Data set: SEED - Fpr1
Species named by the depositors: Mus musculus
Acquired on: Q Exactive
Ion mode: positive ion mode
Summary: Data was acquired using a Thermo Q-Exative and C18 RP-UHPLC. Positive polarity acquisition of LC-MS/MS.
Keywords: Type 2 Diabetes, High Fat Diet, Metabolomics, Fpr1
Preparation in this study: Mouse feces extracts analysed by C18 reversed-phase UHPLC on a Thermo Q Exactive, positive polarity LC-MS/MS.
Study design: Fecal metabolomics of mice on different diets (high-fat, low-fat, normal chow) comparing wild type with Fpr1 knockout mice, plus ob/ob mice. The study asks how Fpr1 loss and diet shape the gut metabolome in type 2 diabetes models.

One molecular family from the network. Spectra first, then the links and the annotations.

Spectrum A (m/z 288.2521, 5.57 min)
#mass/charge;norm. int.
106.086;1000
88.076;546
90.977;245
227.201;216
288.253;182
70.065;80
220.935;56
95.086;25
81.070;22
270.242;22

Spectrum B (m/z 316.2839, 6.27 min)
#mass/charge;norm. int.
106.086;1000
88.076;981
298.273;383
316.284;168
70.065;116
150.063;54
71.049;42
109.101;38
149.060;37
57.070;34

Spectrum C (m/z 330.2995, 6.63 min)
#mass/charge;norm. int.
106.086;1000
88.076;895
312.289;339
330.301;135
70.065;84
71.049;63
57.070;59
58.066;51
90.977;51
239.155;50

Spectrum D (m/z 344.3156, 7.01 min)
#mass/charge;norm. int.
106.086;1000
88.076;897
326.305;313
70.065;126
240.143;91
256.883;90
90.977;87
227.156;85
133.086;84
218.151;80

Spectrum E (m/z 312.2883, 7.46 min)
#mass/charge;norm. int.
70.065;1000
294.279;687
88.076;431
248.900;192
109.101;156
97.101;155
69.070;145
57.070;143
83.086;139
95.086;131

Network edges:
C = A +C3H6 (42.047)
B = A +C2H4 (28.032)
D = A +C4H8 (56.064)
C = E +H2O (18.011)

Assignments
A: Neutral formula C16H33NO3 ([M+H]+); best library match Lauryl diethanolamide, SMILES CCCCCCCCCCCC(=O)N(CCO)CCO. Chain, branch and double-bond positions are not determined.
C: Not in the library, but it fragments like Thr-C15:0 (CCCCCCCCCCCCCCC(=O)NC(C(=O)O)C(C)O) offset by -13.9793 = +H2 -O. 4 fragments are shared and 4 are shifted. That gives C19H39NO3 ([M+H]+). Likely change: a carbonyl reduced to CH2. Treat the relationship as a lead only.
B: C18H38NO3+; most likely C18H37NO3 as [M+H]+. No structure assigned. Likely class: Fatty Acyls.
D: C20H42NO3+; most likely C20H41NO3 as [M+H]+. No structure assigned. Likely class: Fatty Acyls.
E: Ion formula C19H38NO2+; adduct and structure open.
